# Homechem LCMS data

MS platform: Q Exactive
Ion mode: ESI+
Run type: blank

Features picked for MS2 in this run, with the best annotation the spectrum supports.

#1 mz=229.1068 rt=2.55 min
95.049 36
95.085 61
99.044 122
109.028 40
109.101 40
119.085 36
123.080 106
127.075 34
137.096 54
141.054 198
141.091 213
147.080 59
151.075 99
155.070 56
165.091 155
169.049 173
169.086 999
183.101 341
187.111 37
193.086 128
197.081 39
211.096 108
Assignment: Composition C11H17O5+; not identified further. Estimated probability 1.00.
Peak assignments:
m/z 211.096 C11H15O4+
m/z 193.086 C11H13O3+
m/z 183.101 C10H15O3+
m/z 169.086 C9H13O3+
m/z 169.049 C8H9O4+
m/z 165.091 C10H13O2+
m/z 155.070 C8H11O3+
m/z 151.075 C9H11O2+
m/z 147.080 C10H11O+
m/z 141.091 C8H13O2+
m/z 141.054 C7H9O3+
m/z 137.096 C9H13O+
m/z 109.101 C8H13+
m/z 109.028 C6H5O2+
m/z 99.044 C5H7O2+
m/z 95.085 C7H11+

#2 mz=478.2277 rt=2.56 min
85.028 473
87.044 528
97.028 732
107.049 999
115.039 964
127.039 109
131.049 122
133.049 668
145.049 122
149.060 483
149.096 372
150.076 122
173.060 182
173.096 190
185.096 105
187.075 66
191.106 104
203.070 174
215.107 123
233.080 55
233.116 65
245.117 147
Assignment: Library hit: CC(CCc1ccc(O)cc1)OC1OC(COC2OCC(O)(CO)C2O)C(O)C(O)C1O; C21H32O11; [M+NH4]+. Isomers are not excluded.
Peak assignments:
m/z 245.117 C15H17O3+
m/z 233.116 C14H17O3+
m/z 233.080 C13H13O4+
m/z 215.107 C14H15O2+
m/z 203.070 C12H11O3+
m/z 191.106 C12H15O2+
m/z 187.075 C12H11O2+
m/z 185.096 C13H13O+
m/z 173.096 C12H13O+
m/z 173.060 C11H9O2+
m/z 150.076 C5H12NO4+
m/z 149.060 C9H9O2+
m/z 145.049 C6H9O4+
m/z 133.049 C5H9O4+
m/z 131.049 C9H7O+
m/z 127.039 C6H7O3+
m/z 115.039 C5H7O3+
m/z 107.049 C7H7O+
m/z 97.028 C5H5O2+
m/z 87.044 C4H7O2+
m/z 85.028 C4H5O2+

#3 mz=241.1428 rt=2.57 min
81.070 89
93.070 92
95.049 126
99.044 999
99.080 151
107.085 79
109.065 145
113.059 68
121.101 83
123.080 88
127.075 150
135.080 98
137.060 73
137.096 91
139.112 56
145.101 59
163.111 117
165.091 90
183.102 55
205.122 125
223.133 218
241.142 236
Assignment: Composition C13H21O4+; not identified further. Estimated probability 0.99.
Peak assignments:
m/z 241.142 precursor
m/z 223.133 C13H19O3+
m/z 205.122 C13H17O2+
m/z 183.102 C10H15O3+
m/z 165.091 C10H13O2+
m/z 163.111 C11H15O+
m/z 145.101 C11H13+
m/z 139.112 C9H15O+
m/z 137.096 C9H13O+
m/z 137.060 C8H9O2+
m/z 127.075 C7H11O2+
m/z 113.059 C6H9O2+
m/z 109.065 C7H9O+
m/z 107.085 C8H11+
m/z 99.080 C6H11O+
m/z 99.044 C5H7O2+
m/z 95.049 C6H7O+
m/z 93.070 C7H9+
m/z 81.070 C6H9+
Ranked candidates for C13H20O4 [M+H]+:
tridecane-2,5,8,11-tetrone, CCC(=O)CCC(=O)CCC(=O)CCC(C)=O, p=0.10
tridecane-2,5,8,12-tetrone, CC(=O)CCCC(=O)CCC(=O)CCC(C)=O, p=0.06
tridecane-2,5,9,12-tetrone, CC(=O)CCC(=O)CCCC(=O)CCC(C)=O, p=0.06
something else, p=0.78

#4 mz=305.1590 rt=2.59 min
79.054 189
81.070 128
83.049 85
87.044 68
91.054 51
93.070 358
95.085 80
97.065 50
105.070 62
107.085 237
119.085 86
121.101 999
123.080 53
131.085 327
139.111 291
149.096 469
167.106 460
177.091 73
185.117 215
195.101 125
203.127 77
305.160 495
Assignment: Ion C14H25O7+, likely [M+H]+ of C14H24O7; structure open. Estimated probability 0.81.
Peak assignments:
m/z 305.160 precursor
m/z 203.127 C10H19O4+
m/z 195.101 C11H15O3+
m/z 185.117 C10H17O3+
m/z 177.091 C11H13O2+
m/z 167.106 C10H15O2+
m/z 139.111 C9H15O+
m/z 131.085 C10H11+
m/z 119.085 C9H11+
m/z 107.085 C8H11+
m/z 105.070 C8H9+
m/z 97.065 C6H9O+
m/z 95.085 C7H11+
m/z 93.070 C7H9+
m/z 91.054 C7H7+
m/z 87.044 C4H7O2+
m/z 83.049 C5H7O+
m/z 81.070 C6H9+
m/z 79.054 C6H7+

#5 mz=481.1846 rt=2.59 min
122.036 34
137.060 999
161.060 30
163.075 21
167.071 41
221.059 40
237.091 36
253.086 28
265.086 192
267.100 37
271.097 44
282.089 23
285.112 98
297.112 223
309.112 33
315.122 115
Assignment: Tentative composition C27H29O8+. Estimated probability 0.86.
Peak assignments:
m/z 315.122 C18H19O5+
m/z 297.112 C18H17O4+
m/z 285.112 C17H17O4+
m/z 271.097 C16H15O4+
m/z 265.086 C17H13O3+
m/z 221.059 C15H9O2+
m/z 167.071 C9H11O3+
m/z 137.060 C8H9O2+

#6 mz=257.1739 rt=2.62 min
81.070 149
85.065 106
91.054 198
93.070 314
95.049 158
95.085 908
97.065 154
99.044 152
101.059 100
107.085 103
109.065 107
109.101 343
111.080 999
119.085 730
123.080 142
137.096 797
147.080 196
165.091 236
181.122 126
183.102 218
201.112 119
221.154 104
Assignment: Composition C14H25O4+; not identified further. Estimated probability 0.96.
Peak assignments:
m/z 221.154 C14H21O2+
m/z 201.112 C10H17O4+
m/z 183.102 C10H15O3+
m/z 181.122 C11H17O2+
m/z 137.096 C9H13O+
m/z 119.085 C9H11+
m/z 111.080 C7H11O+
m/z 109.101 C8H13+
m/z 109.065 C7H9O+
m/z 107.085 C8H11+
m/z 101.059 C5H9O2+
m/z 99.044 C5H7O2+
m/z 97.065 C6H9O+
m/z 95.085 C7H11+
m/z 95.049 C6H7O+
m/z 93.070 C7H9+
m/z 91.054 C7H7+
m/z 85.065 C5H9O+
m/z 81.070 C6H9+

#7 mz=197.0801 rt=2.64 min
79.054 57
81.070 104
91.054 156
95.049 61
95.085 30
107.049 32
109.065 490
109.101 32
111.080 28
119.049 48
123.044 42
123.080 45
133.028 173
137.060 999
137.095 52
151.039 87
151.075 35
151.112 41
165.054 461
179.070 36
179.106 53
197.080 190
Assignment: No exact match. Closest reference: 1-(2-hydroxy-4,6-dimethoxyphenyl)-2-methoxyethan-1-one, COCC(=O)c1c(O)cc(OC)cc1OC ([M+H]+ 227.0914), shifted by -30.0106 (-CH2O). That gives C10H12O4 ([M+H]+). Treat the relationship as a lead only.
Peak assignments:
m/z 197.080 precursor
m/z 179.070 C10H11O3+
m/z 165.054 C9H9O3+
m/z 151.075 C9H11O2+
m/z 151.039 C8H7O3+
m/z 137.060 C8H9O2+
m/z 133.028 C8H5O2+
m/z 123.044 C7H7O2+
m/z 109.065 C7H9O+
m/z 107.049 C7H7O+
m/z 95.049 C6H7O+
m/z 91.054 C7H7+
m/z 81.070 C6H9+
m/z 79.054 C6H7+

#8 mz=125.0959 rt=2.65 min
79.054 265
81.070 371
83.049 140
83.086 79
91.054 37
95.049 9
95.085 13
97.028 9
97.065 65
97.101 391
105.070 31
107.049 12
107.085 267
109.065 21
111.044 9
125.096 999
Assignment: Composition C8H13O+; not identified further. May be an in-source fragment. Estimated probability 1.00.
Peak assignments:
m/z 109.065 C7H9O+
m/z 107.085 C8H11+
m/z 97.101 C7H13+
m/z 97.065 C6H9O+
m/z 91.054 C7H7+
m/z 83.086 C6H11+
m/z 83.049 C5H7O+
m/z 81.070 C6H9+
m/z 79.054 C6H7+

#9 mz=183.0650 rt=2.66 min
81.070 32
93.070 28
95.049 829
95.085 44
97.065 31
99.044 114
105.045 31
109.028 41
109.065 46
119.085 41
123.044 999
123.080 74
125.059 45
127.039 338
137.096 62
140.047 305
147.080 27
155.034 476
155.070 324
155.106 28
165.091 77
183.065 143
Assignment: Ion C9H11O4+, likely [M+H]+ of C9H10O4; structure open. Estimated probability 0.95.
Peak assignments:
m/z 183.065 precursor
m/z 155.070 C8H11O3+
m/z 155.034 C7H7O4+
m/z 140.047 C7H8O3+•
m/z 127.039 C6H7O3+
m/z 125.059 C7H9O2+
m/z 123.044 C7H7O2+
m/z 109.065 C7H9O+
m/z 109.028 C6H5O2+
m/z 99.044 C5H7O2+
m/z 95.085 C7H11+
m/z 95.049 C6H7O+
Ranked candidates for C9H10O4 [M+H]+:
Syringaldehyde, COc1cc(C=O)cc(OC)c1O, p=0.23
3-ethyl-2-hydroxy-5-methoxycyclohexa-2,5-diene-1,4-dione, CCC1=C(O)C(=O)C=C(OC)C1=O, p=0.13
2-ethoxy-5-methoxycyclohexa-2,5-diene-1,4-dione, CCOC1=CC(=O)C(OC)=CC1=O, p=0.12
2-ethoxy-6-methoxycyclohexa-2,5-diene-1,4-dione, CCOC1=CC(=O)C=C(OC)C1=O, p=0.04
4-methoxy-5-(oxolan-2-ylidene)furan-2-one, COC1=CC(=O)OC1=C1CCCO1, p=0.04
something else, p=0.44

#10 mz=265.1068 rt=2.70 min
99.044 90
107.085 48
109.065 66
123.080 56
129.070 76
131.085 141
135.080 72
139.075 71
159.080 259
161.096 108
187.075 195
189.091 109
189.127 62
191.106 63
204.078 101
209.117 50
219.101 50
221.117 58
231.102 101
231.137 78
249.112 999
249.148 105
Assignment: Precursor ion composition C14H17O5+; no structure assigned.
Peak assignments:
m/z 221.117 C13H17O3+
m/z 219.101 C13H15O3+
m/z 209.117 C12H17O3+
m/z 204.078 C12H12O3+•
m/z 191.106 C12H15O2+
m/z 189.091 C12H13O2+
m/z 187.075 C12H11O2+
m/z 161.096 C11H13O+
m/z 159.080 C11H11O+
m/z 139.075 C8H11O2+
m/z 131.085 C10H11+
m/z 129.070 C10H9+
m/z 109.065 C7H9O+
m/z 107.085 C8H11+
m/z 99.044 C5H7O2+

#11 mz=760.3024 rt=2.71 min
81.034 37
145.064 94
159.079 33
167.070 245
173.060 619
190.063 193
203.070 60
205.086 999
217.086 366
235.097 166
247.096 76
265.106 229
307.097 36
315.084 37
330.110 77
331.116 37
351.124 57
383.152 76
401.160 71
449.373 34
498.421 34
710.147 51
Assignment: C34H46O18, seen as [M+NH4]+. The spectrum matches Eleutheroside E, COc1cc(C2OCC3C(c4cc(OC)c(OC5OC(CO)C(O)C(O)C5O)c(OC)c4)OCC23)cc(OC)c1OC1OC(CO)C(O)C(O)C1O (MSI level 2). Stereochemistry is not determined.
Peak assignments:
m/z 401.160 C22H25O7+
m/z 331.116 C18H19O6+
m/z 265.106 C14H17O5+
m/z 247.096 C14H15O4+
m/z 235.097 C13H15O4+
m/z 217.086 C13H13O3+
m/z 205.086 C12H13O3+
m/z 203.070 C12H11O3+
m/z 190.063 C11H10O3+•
m/z 173.060 C11H9O2+
m/z 167.070 C9H11O3+

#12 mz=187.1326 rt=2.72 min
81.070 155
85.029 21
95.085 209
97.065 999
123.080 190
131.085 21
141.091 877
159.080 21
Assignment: Ion C10H19O3+, likely [M+H]+ of C10H18O3; structure open. Estimated probability 0.96.
Peak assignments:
m/z 141.091 C8H13O2+
m/z 97.065 C6H9O+
m/z 95.085 C7H11+
m/z 81.070 C6H9+
Ranked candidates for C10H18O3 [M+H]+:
ethyl 3-(oxan-3-yl)propanoate, CCOC(=O)CCC1CCCOC1, p=0.09
ethyl 2-(2-methyloxan-4-yl)acetate, CCOC(=O)CC1CCOC(C)C1, p=0.04
something else, p=0.87

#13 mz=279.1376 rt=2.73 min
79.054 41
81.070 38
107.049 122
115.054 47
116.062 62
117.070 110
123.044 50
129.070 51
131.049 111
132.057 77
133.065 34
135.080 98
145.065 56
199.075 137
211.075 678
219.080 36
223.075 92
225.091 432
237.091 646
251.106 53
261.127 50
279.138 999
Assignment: Composition C19H19O2+; not identified further. Estimated probability 0.99.
Peak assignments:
m/z 279.138 precursor
m/z 261.127 C19H17O+
m/z 251.106 C17H15O2+
m/z 237.091 C16H13O2+
m/z 225.091 C15H13O2+
m/z 223.075 C15H11O2+
m/z 219.080 C16H11O+
m/z 211.075 C14H11O2+
m/z 199.075 C13H11O2+
m/z 145.065 C10H9O+
m/z 133.065 C9H9O+
m/z 132.057 C9H8O+•
m/z 131.049 C9H7O+
m/z 129.070 C10H9+
m/z 123.044 C7H7O2+
m/z 117.070 C9H9+
m/z 115.054 C9H7+
m/z 107.049 C7H7O+
m/z 81.070 C6H9+
m/z 79.054 C6H7+

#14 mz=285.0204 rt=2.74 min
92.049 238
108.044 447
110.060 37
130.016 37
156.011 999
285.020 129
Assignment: C10H9ClN4O2S, seen as [M+H]+. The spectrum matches Sulfachloropyridazine, Nc1ccc(S(=O)(=O)Nc2ccc(Cl)nn2)cc1 (MSI level 2).
Peak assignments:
m/z 285.020 precursor
m/z 156.011 C6H6NO2S+ (*S(=O)(=O)c1ccc(N)cc1)
m/z 130.016 C4H5ClN3+ (*Nc1ccc(Cl)nn1)
m/z 110.060 C6H8NO+
m/z 108.044 C6H6NO+
m/z 92.049 C6H6N+ (*c1ccc(N)cc1)

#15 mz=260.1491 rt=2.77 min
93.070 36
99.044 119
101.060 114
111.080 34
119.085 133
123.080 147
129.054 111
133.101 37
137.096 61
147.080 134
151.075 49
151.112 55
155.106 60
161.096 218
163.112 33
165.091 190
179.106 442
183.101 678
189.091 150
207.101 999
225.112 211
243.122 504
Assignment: Ion C12H22NO5+, likely [M+NH4]+ of C12H18O5; structure open. Estimated probability 0.99.
Peak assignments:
m/z 243.122 C12H19O5+
m/z 225.112 C12H17O4+
m/z 207.101 C12H15O3+
m/z 189.091 C12H13O2+
m/z 183.101 C10H15O3+
m/z 179.106 C11H15O2+
m/z 165.091 C10H13O2+
m/z 161.096 C11H13O+
m/z 155.106 C9H15O2+
m/z 151.112 C10H15O+
m/z 151.075 C9H11O2+
m/z 147.080 C10H11O+
m/z 137.096 C9H13O+
m/z 129.054 C6H9O3+
m/z 119.085 C9H11+
m/z 101.060 C5H9O2+
m/z 99.044 C5H7O2+
Ranked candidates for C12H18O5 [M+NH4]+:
O=C(O)CC1CCC2OC3CC2(CCC3O)O1, p=0.09
8-hydroxy-2,7-dimethyldeca-2,4-dienedioic acid, CC(=CC=CCC(C)C(O)CC(=O)O)C(=O)O, p=0.04
something else, p=0.87

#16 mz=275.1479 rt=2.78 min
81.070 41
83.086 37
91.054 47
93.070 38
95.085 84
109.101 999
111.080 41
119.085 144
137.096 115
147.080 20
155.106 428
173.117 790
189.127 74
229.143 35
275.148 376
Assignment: Tentative composition C13H23O6+. Estimated probability 0.88.
Peak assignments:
m/z 275.148 precursor
m/z 173.117 C9H17O3+
m/z 155.106 C9H15O2+
m/z 137.096 C9H13O+
m/z 119.085 C9H11+
m/z 111.080 C7H11O+
m/z 109.101 C8H13+
m/z 95.085 C7H11+
m/z 91.054 C7H7+
m/z 81.070 C6H9+

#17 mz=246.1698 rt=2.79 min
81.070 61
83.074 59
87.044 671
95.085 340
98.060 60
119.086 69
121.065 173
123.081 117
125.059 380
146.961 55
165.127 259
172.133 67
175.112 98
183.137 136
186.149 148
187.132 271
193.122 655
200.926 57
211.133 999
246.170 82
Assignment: Composition C12H24NO4+; not identified further. Estimated probability 1.00.
Peak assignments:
m/z 246.170 precursor
m/z 211.133 C12H19O3+
m/z 193.122 C12H17O2+
m/z 187.132 C10H19O3+
m/z 186.149 C10H20NO2+
m/z 183.137 C11H19O2+
m/z 175.112 C12H15O+
m/z 172.133 C9H18NO2+
m/z 165.127 C11H17O+
m/z 125.059 C7H9O2+
m/z 121.065 C8H9O+
m/z 119.086 C9H11+
m/z 95.085 C7H11+
m/z 87.044 C4H7O2+
m/z 81.070 C6H9+

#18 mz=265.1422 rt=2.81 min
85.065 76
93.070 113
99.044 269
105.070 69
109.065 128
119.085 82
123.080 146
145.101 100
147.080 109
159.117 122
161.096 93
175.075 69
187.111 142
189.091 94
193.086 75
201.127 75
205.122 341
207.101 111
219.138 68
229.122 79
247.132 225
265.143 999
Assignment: Composition C15H21O4+; not identified further. Estimated probability 1.00.
Peak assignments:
m/z 265.143 precursor
m/z 247.132 C15H19O3+
m/z 229.122 C15H17O2+
m/z 219.138 C14H19O2+
m/z 207.101 C12H15O3+
m/z 205.122 C13H17O2+
m/z 201.127 C14H17O+
m/z 193.086 C11H13O3+
m/z 189.091 C12H13O2+
m/z 187.111 C13H15O+
m/z 175.075 C11H11O2+
m/z 161.096 C11H13O+
m/z 159.117 C12H15+
m/z 147.080 C10H11O+
m/z 145.101 C11H13+
m/z 119.085 C9H11+
m/z 109.065 C7H9O+
m/z 105.070 C8H9+
m/z 99.044 C5H7O2+
m/z 93.070 C7H9+
m/z 85.065 C5H9O+

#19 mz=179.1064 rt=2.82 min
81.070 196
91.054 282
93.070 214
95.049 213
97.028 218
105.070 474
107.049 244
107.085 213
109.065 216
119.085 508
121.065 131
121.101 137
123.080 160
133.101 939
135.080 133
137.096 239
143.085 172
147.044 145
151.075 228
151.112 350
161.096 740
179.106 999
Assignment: Composition C11H15O2+; not identified further. Estimated probability 1.00.
Peak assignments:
m/z 179.106 precursor
m/z 161.096 C11H13O+
m/z 151.112 C10H15O+
m/z 151.075 C9H11O2+
m/z 143.085 C11H11+
m/z 137.096 C9H13O+
m/z 121.065 C8H9O+
m/z 119.085 C9H11+
m/z 109.065 C7H9O+
m/z 107.085 C8H11+
m/z 107.049 C7H7O+
m/z 105.070 C8H9+
m/z 97.028 C5H5O2+
m/z 95.049 C6H7O+
m/z 93.070 C7H9+
m/z 91.054 C7H7+
m/z 81.070 C6H9+

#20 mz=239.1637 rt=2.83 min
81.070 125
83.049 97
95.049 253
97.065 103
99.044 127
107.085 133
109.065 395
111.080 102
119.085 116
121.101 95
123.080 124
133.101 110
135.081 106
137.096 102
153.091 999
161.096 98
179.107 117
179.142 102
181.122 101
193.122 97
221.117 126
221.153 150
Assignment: Composition C14H23O3+; not identified further. Estimated probability 1.00.
Peak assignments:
m/z 221.153 C14H21O2+
m/z 193.122 C12H17O2+
m/z 181.122 C11H17O2+
m/z 179.142 C12H19O+
m/z 179.107 C11H15O2+
m/z 161.096 C11H13O+
m/z 153.091 C9H13O2+
m/z 137.096 C9H13O+
m/z 119.085 C9H11+
m/z 111.080 C7H11O+
m/z 109.065 C7H9O+
m/z 107.085 C8H11+
m/z 99.044 C5H7O2+
m/z 97.065 C6H9O+
m/z 95.049 C6H7O+
m/z 83.049 C5H7O+
m/z 81.070 C6H9+

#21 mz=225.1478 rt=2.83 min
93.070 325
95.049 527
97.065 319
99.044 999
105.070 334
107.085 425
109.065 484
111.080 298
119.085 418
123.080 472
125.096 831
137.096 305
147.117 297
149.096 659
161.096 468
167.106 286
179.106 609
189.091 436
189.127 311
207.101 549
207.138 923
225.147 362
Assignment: Composition C13H21O3+; not identified further. Estimated probability 1.00.
Peak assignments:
m/z 225.147 precursor
m/z 207.138 C13H19O2+
m/z 189.127 C13H17O+
m/z 179.106 C11H15O2+
m/z 167.106 C10H15O2+
m/z 161.096 C11H13O+
m/z 147.117 C11H15+
m/z 137.096 C9H13O+
m/z 119.085 C9H11+
m/z 111.080 C7H11O+
m/z 109.065 C7H9O+
m/z 107.085 C8H11+
m/z 105.070 C8H9+
m/z 99.044 C5H7O2+
m/z 97.065 C6H9O+
m/z 95.049 C6H7O+
m/z 93.070 C7H9+

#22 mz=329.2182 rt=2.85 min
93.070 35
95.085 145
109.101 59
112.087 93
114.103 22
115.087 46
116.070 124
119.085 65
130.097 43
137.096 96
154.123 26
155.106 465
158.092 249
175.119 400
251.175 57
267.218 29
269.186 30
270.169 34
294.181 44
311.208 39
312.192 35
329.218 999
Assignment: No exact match. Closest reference: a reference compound, CCCC=CC(=O)NC(CCCNC(=N)N)C(=O)O ([M+H]+ 271.1765), shifted by +58.0419 (+C3H6O). Ion C15H29N4O4+, neutral C15H28N4O4. Treat the relationship as a lead only.
Peak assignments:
m/z 329.218 precursor
m/z 312.192 C15H26N3O4+
m/z 311.208 C15H27N4O3+
m/z 270.169 C14H24NO4+
m/z 269.186 C14H25N2O3+
m/z 251.175 C14H23N2O2+
m/z 175.119 C6H15N4O2+
m/z 158.092 C6H12N3O2+
m/z 155.106 C9H15O2+
m/z 137.096 C9H13O+
m/z 130.097 C5H12N3O+
m/z 116.070 C5H10NO2+
m/z 115.087 C5H11N2O+
m/z 114.103 C5H12N3+
m/z 112.087 C5H10N3+

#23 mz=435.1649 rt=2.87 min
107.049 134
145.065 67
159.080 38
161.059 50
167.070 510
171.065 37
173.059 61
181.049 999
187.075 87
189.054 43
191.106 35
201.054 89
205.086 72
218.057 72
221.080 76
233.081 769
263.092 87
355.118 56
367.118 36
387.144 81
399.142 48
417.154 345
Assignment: Ion C22H27O9+, likely [M+H]+ of C22H26O9; structure open. Class: Furanoid lignans. Estimated probability 0.99.
Peak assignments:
m/z 417.154 C22H25O8+
m/z 399.142 C22H23O7+
m/z 387.144 C21H23O7+
m/z 355.118 C20H19O6+
m/z 263.092 C14H15O5+
m/z 233.081 C13H13O4+
m/z 221.080 C12H13O4+
m/z 205.086 C12H13O3+
m/z 201.054 C12H9O3+
m/z 189.054 C11H9O3+
m/z 187.075 C12H11O2+
m/z 181.049 C9H9O4+
m/z 173.059 C11H9O2+
m/z 167.070 C9H11O3+
m/z 161.059 C10H9O2+
m/z 145.065 C10H9O+
m/z 107.049 C7H7O+
Ranked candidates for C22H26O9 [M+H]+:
Ciwujiatone, COc1cc(C(=O)C2COC(c3cc(OC)c(O)c(OC)c3)C2CO)cc(OC)c1O, p=0.45
COc1cc(C2OCC3C2COC3(O)c2cc(OC)c(O)c(OC)c2)cc(OC)c1O (in silico), p=0.03
something else, p=0.52

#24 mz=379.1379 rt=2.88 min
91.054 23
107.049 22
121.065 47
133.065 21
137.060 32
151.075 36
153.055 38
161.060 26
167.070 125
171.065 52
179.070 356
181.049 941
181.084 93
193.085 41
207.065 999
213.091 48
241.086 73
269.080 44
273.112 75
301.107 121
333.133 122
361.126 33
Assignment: Composition C19H23O8+; not identified further. Estimated probability 1.00.
Peak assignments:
m/z 333.133 C18H21O6+
m/z 301.107 C17H17O5+
m/z 273.112 C16H17O4+
m/z 269.080 C16H13O4+
m/z 241.086 C15H13O3+
m/z 213.091 C14H13O2+
m/z 207.065 C11H11O4+
m/z 193.085 C11H13O3+
m/z 181.049 C9H9O4+
m/z 179.070 C10H11O3+
m/z 171.065 C8H11O4+
m/z 167.070 C9H11O3+
m/z 121.065 C8H9O+

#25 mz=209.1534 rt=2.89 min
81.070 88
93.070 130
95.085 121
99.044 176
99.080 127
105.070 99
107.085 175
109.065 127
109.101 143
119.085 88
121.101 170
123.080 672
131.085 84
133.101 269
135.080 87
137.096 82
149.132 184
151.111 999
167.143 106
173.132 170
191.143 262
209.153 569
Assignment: Composition C13H21O2+; not identified further. Estimated probability 1.00.
Peak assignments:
m/z 209.153 precursor
m/z 191.143 C13H19O+
m/z 173.132 C13H17+
m/z 167.143 C11H19O+
m/z 151.111 C10H15O+
m/z 149.132 C11H17+
m/z 137.096 C9H13O+
m/z 131.085 C10H11+
m/z 119.085 C9H11+
m/z 109.101 C8H13+
m/z 109.065 C7H9O+
m/z 107.085 C8H11+
m/z 105.070 C8H9+
m/z 99.080 C6H11O+
m/z 99.044 C5H7O2+
m/z 95.085 C7H11+
m/z 93.070 C7H9+
m/z 81.070 C6H9+
